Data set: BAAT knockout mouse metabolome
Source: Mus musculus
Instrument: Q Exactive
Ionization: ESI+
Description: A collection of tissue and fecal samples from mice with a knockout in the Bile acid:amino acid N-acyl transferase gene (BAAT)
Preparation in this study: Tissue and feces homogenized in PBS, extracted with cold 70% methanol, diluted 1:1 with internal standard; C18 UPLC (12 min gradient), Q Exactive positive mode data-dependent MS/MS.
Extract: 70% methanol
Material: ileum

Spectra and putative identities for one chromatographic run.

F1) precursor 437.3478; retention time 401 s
major (>50%): 437.348 [C24H45N4O3+ precursor]
moderate (10-50%): 70.065 [C4H8N+], 112.087 [C5H10N3+], 116.071 [C5H10NO2+], 158.092 [C6H12N3O2+], 175.119 [C6H15N4O2+]
minor (<10%): 55.054 [C4H7+], 60.056, 67.054 [C5H7+], 69.070 [C5H9+], 70.016, 71.049 [C4H7O+], 72.081 [C4H10N+], 74.024, 79.054, 81.070 [C6H9+], 83.086, 88.076, 93.070 [C7H9+], 95.085 [C7H11+], 97.076, 100.886, 107.085, 109.101 [C8H13+], 113.071, 114.102 [C5H12N3+], 115.087 [C5H11N2O+], 119.086, 123.116, 130.098 [C5H12N3O+], 157.110, 334.818, 377.316, 378.297, 420.321 [C24H42N3O3+ loss of NH3]
Interpretation: Ion C24H45N4O3+, likely [M+H]+ of C24H44N4O3; structure open. Likely class: Carboxylic acids and derivatives.

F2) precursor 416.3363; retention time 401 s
major (>50%): 85.028 [C4H5O2+], 416.336 [C23H46NO5+ precursor]
moderate (10-50%): 119.085 [C9H11+], 120.089
minor (<10%): 55.054, 57.034, 57.070, 60.081 [C3H10N+], 69.070, 83.085, 97.101, 103.039, 144.102, 145.049, 339.252
Interpretation: Fragments are those of a acylcarnitine. Mass fits CAR 16:0;O, C23H45NO5, as [M+H]+.

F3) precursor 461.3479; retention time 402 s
major (>50%): 461.348 [C26H45N4O3+ precursor]
moderate (10-50%): 70.065 [C4H8N+], 112.087 [C5H10N3+], 116.070 [C5H10NO2+], 119.086 [C9H11+], 158.092 [C6H12N3O2+], 175.119 [C6H15N4O2+]
minor (<10%): 55.054 [C4H7+], 60.056, 67.054 [C5H7+], 69.070 [C5H9+], 72.081 [C4H10N+], 79.054 [C6H7+], 81.070 [C6H9+], 93.070 [C7H9+], 95.085 [C7H11+], 105.070 [C8H9+], 107.085 [C8H11+], 114.102 [C5H12N3+], 115.087 [C5H11N2O+], 120.089, 130.098 [C5H12N3O+], 135.080, 142.999, 295.826, 447.061
Interpretation: C26H44N4O3, [M+H]+: FA 20:4 amide of arginine or an isomer (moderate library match). Class: N-acyl amide.

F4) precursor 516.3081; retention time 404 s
major (>50%): 86.096 [C5H12N+], 104.107 [C5H14NO+], 184.073 [C5H15NO4P+]
moderate (10-50%): 60.081 [C3H10N+], 125.000 [C2H6O4P+], 126.022, 516.306 [C26H47NO7P+ precursor]
minor (<10%): 71.073, 95.085 [C7H11+], 120.031, 167.182, 337.246, 462.270, 480.279, 492.010, 496.595, 498.295
Interpretation: lysophosphatidylcholine; LPC 18:4; C26H46NO7P; [M+H]+.

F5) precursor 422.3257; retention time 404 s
major (>50%): 85.028 [C4H5O2+], 422.326 [C25H44NO4+ precursor]
moderate (10-50%): 60.081 [C3H10N+], 67.054 [C5H7+], 81.070 [C6H9+], 95.086 [C7H11+]
minor (<10%): 55.054 [C4H7+], 57.034 [C3H5O+], 67.057, 69.070, 79.054 [C6H7+], 93.070 [C7H9+], 104.107 [C5H14NO+], 109.101 [C8H13+], 131.045, 144.102 [C7H14NO2+], 245.044, 363.250
Interpretation: acylcarnitine; CAR 18:3; C25H43NO4; [M+H]+.

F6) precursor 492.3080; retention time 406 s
major (>50%): 86.096 [C5H12N+], 104.107 [C5H14NO+], 184.073 [C5H15NO4P+]
moderate (10-50%): 60.081 [C3H10N+], 125.000 [C2H6O4P+], 492.307 [C24H47NO7P+ precursor]
minor (<10%): 52.042, 55.055, 56.050, 57.052, 67.054, 71.073, 81.070 [C6H9+], 95.085, 98.984, 177.102, 394.142, 405.311, 473.729, 474.297 [C24H45NO6P+ loss of H2O]
Interpretation: Level 3: LPC 16:2 | C24H46NO7P | [M+H]+. Double-bond position and branching are not determined.

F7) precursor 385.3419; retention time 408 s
major (>50%): 84.081 [C5H10N+]
moderate (10-50%): 129.102 [C6H13N2O+], 130.086 [C6H12NO2+], 147.113 [C6H15N2O2+], 385.343 [C22H45N2O3+ precursor]
minor (<10%): 57.070 [C4H9+], 59.049, 67.946, 72.044, 81.070 [C6H9+], 86.054, 96.094, 358.162
Interpretation: Level 2: Lys-C16:0 | C22H44N2O3 | [M+H]+ | CCCCCCCCCCCCCCCC(=O)NC(CCCCN)C(=O)O Ambiguous: CCCCCCCCCCCCCCCC(=O)NCCCCC(N)C(=O)O fits too. Belongs to Carboxylic acids and derivatives.

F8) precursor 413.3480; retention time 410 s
major (>50%): 70.065 [C4H8N+], 413.348 [C22H45N4O3+ precursor]
moderate (10-50%): 112.087 [C5H10N3+], 116.071 [C5H10NO2+], 158.092 [C6H12N3O2+]
minor (<10%): 55.054 [C4H7+], 57.070 [C4H9+], 60.056, 67.054 [C5H7+], 69.070 [C5H9+], 71.049 [C4H7O+], 71.085 [C5H11+], 72.081 [C4H10N+], 74.023 [C2H4NO2+], 81.070 [C6H9+], 83.085 [C6H11+], 85.101 [C6H13+], 88.075 [C4H10NO+], 95.060 [C5H7N2+], 95.085 [C7H11+], 96.951, 97.076 [C5H9N2+], 97.101 [C7H13+], 98.060 [C5H8NO+], 109.101 [C8H13+], 113.071 [C5H9N2O+], 114.103 [C5H12N3+], 115.086 [C5H11N2O+], 123.116 [C9H15+], 130.097 [C5H12N3O+], 175.119 [C6H15N4O2+], 256.262, 310.311 [C20H40NO+ loss of C2H5N3O2], 353.316 [C21H41N2O2+ loss of CH4N2O], 354.300 [C21H40NO3+ loss of CH5N3], 396.323 [C22H42N3O3+ loss of NH3]
Interpretation: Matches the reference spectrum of C16:0 N-Acyl Arginine. Formula C22H44N4O3, ion [M+H]+, structure C(CCCCC)CCCCCCCCCC(=O)NC(CCCN=C(N)N)C(=O)O. The spectrum does not place double bonds or branches.

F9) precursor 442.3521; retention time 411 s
major (>50%): 85.028 [C4H5O2+], 442.352 [C25H48NO5+ precursor]
moderate (10-50%): 60.081 [C3H10N+]
minor (<10%): 55.054, 57.034, 57.070, 67.054, 69.070, 81.070, 83.085, 84.081, 95.085, 97.101, 103.039, 109.101, 136.076, 144.102, 145.049
Interpretation: Level 3: CAR 18:1;O | C25H47NO5 | [M+H]+. The places of the oxygens and of any double bond are not determined.

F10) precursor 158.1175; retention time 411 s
major (>50%): 112.112 [C7H14N+ loss of CH2O2]
moderate (10-50%): 56.050 [C3H6N+ loss of C5H10O2], 69.070 [C5H9+ loss of C3H7NO2], 70.065 [C4H8N+ loss of C4H8O2], 86.096 [C5H12N+ loss of C3H4O2], 102.055 [C4H8NO2+ loss of C4H8], 102.091 [C5H12NO+ loss of C3H4O], 158.117 [C8H16NO2+ precursor]
minor (<10%): 57.070 [C4H9+ loss of C4H7NO2], 77.003, 84.036, 98.928, 120.834, 126.053, 130.123 [C7H16NO+ loss of CO]
Interpretation: Ion C8H16NO2+, likely [M+H]+ of C8H15NO2; structure open.
Candidates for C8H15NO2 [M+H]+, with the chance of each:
  2-(ethenylamino)-4-methylpentanoic acid, C=CNC(CC(C)C)C(=O)O, p=13%
  2-methyl-4-(2-methylpropyl)-1,3-oxazolidin-5-one, CC(C)CC1NC(C)OC1=O, p=4%
  none of these, p=83%

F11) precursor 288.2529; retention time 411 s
major (>50%): 88.076 [C4H10NO+], 106.086 [C4H12NO2+ loss of C12H22O]
moderate (10-50%): 70.065 [C4H8N+], 227.201 [C14H27O2+ loss of C2H7NO], 288.253 [C16H34NO3+ precursor]
minor (<10%): 57.070 [C4H9+], 71.086 [C5H11+], 74.878, 86.007, 125.937, 167.057, 270.244 [C16H32NO2+ loss of H2O], 281.018, 284.350
Interpretation: Level 2: Lauryl diethanolamide | C16H33NO3 | [M+H]+ | CCCCCCCCCCCC(=O)N(CCO)CCO Chain isomers are possible. (Fatty Acyls)

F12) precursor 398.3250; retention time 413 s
major (>50%): 70.065 [C4H8N+], 85.028 [C4H5O2+], 115.087, 398.325 [C23H44NO4+ precursor]
moderate (10-50%): 60.081 [C3H10N+], 115.964, 116.070 [C5H10NO2+]
minor (<10%): 55.054 [C4H7+], 66.926, 67.054, 69.070 [C5H9+], 71.069, 74.938, 81.070 [C6H9+], 83.086, 95.086 [C7H11+], 97.076, 105.976, 116.090, 117.074, 121.101, 133.096, 133.974, 135.117, 144.102, 303.789, 339.252 [C20H35O4+ loss of C3H9N], 351.837, 379.329, 380.333, 381.320
Interpretation: Fragments are those of a acylcarnitine. Mass fits CAR 16:1, C23H43NO4, as [M+H]+.

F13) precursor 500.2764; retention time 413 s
major (>50%): 359.257 [C23H35O3+ loss of C2H8NO4P]
moderate (10-50%): 57.034 [C3H5O+], 67.054 [C5H7+], 79.054 [C6H7+], 81.070 [C6H9+], 93.070 [C7H9+], 95.085 [C7H11+], 105.070 [C8H9+], 107.085 [C8H11+], 117.070 [C9H9+], 119.085 [C9H11+], 131.085 [C10H11+]
minor (<10%): 55.018 [C3H3O+], 55.054 [C4H7+], 69.070 [C5H9+], 95.049 [C6H7O+], 97.064, 109.101 [C8H13+], 121.101 [C9H13+], 123.081, 126.022, 129.055 [C6H9O3+], 129.070 [C10H9+], 133.101 [C10H13+], 135.117, 141.070, 143.086, 145.101 [C11H13+], 147.117, 157.102, 159.116 [C12H15+], 171.118, 175.147, 201.163 [C15H21+], 267.209, 329.874
Interpretation: Fragments are those of a lysophosphatidylethanolamine. Mass fits LPE 20:5, C25H42NO7P, as [M+H]+. Double-bond position and branching are not determined.

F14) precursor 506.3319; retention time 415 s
major (>50%): 55.054 [C4H7+], 83.085 [C6H11+], 111.044 [C6H7O2+], 129.055 [C6H9O3+], 161.081 [C7H13O4+]
moderate (10-50%): 73.065 [C4H9O+], 83.049 [C5H7O+], 101.060 [C5H9O2+], 115.075 [C6H11O2+], 143.070 [C7H11O3+], 147.065 [C6H11O4+], 184.073 [C9H12O4+•], 211.133 [C12H19O3+], 229.143 [C12H21O4+], 261.169 [C13H25O5+], 457.279 [C24H41O8+ loss of CH7NO]
minor (<10%): 54.040, 59.049 [C3H7O+], 71.034, 71.049 [C4H7O+], 71.073, 86.096, 97.065 [C6H9O+], 101.096, 125.000, 141.091 [C8H13O2+], 147.117, 193.123, 243.159 [C13H23O4+], 329.233 [C18H33O5+ loss of C7H15NO4], 339.180, 357.189, 371.206, 389.215 [C19H33O8+ loss of C6H15NO], 439.269 [C24H39O7+ loss of CH9NO2], 489.304 [C25H45O9+ loss of NH3]
Interpretation: Ion C25H48NO9+, likely [M+NH4]+ of C25H44O9; structure open.
Candidates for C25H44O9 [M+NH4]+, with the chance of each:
  COC(=O)CCCCC(=O)OCCCCCCOC(=O)CCCCC(=O)OCCCCCCO (in silico), p=15%
  none of these, p=85%

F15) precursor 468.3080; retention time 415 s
major (>50%): 86.096 [C5H12N+], 104.107 [C5H14NO+], 184.073 [C5H15NO4P+]
moderate (10-50%): 60.081 [C3H10N+], 125.000 [C2H6O4P+], 468.308 [C22H47NO7P+ precursor]
minor (<10%): 56.050, 57.070 [C4H9+], 71.073, 71.085, 81.070, 85.101, 95.085, 98.984, 285.242, 450.296 [C22H45NO6P+ loss of H2O]
Interpretation: Fragments are those of a lysophosphatidylcholine. Mass fits LPC 14:0, C22H46NO7P, as [M+H]+.

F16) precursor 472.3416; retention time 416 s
major (>50%): 85.028 [C4H5O2+], 472.341 [C29H46NO4+ precursor]
moderate (10-50%): 60.081 [C3H10N+], 67.054 [C5H7+], 79.054 [C6H7+], 81.070 [C6H9+], 93.070 [C7H9+]
minor (<10%): 53.039, 55.054 [C4H7+], 57.034 [C3H5O+], 69.070, 84.044, 84.081, 91.067, 95.049, 95.085 [C7H11+], 104.107, 105.045, 105.070 [C8H9+], 107.086 [C8H11+], 107.092, 109.101, 117.070 [C9H9+], 119.085 [C9H11+], 121.101 [C9H13+], 129.070, 129.079, 131.086 [C10H11+], 133.101 [C10H13+], 143.085, 144.102 [C7H14NO2+], 145.101 [C11H13+], 157.050, 159.117, 173.133, 185.133
Interpretation: Ion formula C29H46NO4+; adduct and structure open. Likely class: Fatty Acyls.

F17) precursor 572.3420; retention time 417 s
major (>50%): 123.044 [C7H7O2+]
moderate (10-50%): 147.044 [C9H7O2+], 361.273 [C23H37O3+], 379.283 [C23H39O4+ loss of C6H11NO6]
minor (<10%): 55.055, 57.070, 67.054, 69.070 [C5H9+], 71.086, 81.070 [C6H9+], 83.086, 85.029, 86.097, 95.049, 95.085 [C7H11+], 97.101, 104.107, 109.101, 111.044, 113.024, 137.060 [C8H9O2+], 141.019, 149.060, 161.060, 163.076, 189.054, 333.279, 385.272, 403.285, 409.272, 427.286, 437.267, 444.289, 455.283, 465.264, 483.273
Interpretation: Ion C29H50NO10+, likely [M+NH4]+ of C29H46O10; structure open.
Candidates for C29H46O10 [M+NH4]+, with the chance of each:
  O=C(O)CCCCCCCCCCCCCCCCc1cc(O)cc(OC2OC(C(=O)O)C(O)C(O)C2O)c1 (in silico), p=17%
  none of these, p=83%

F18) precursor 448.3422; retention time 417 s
major (>50%): 85.028 [C4H5O2+], 448.341 [C27H46NO4+ precursor]
moderate (10-50%): 60.081 [C3H10N+], 67.054 [C5H7+], 79.054 [C6H7+], 81.070 [C6H9+]
minor (<10%): 55.054 [C4H7+], 57.034 [C3H5O+], 57.070 [C4H9+], 58.065, 65.039, 69.070 [C5H9+], 75.026, 83.085 [C6H11+], 84.081, 93.070 [C7H9+], 95.049, 95.085 [C7H11+], 105.070 [C8H9+], 107.085 [C8H11+], 109.101 [C8H13+], 117.070 [C9H9+], 119.086 [C9H11+], 121.101 [C9H13+], 123.117 [C9H15+], 129.070, 131.085 [C10H11+], 133.101 [C10H13+], 135.117 [C10H15+], 143.085, 144.102 [C7H14NO2+], 147.117 [C11H15+], 157.050 [C7H9O4+], 161.131 [C12H17+], 171.117 [C13H15+], 430.313
Interpretation: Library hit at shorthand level: CAR 20:4 | C27H45NO4 | [M+H]+. Compound class: acylcarnitine.
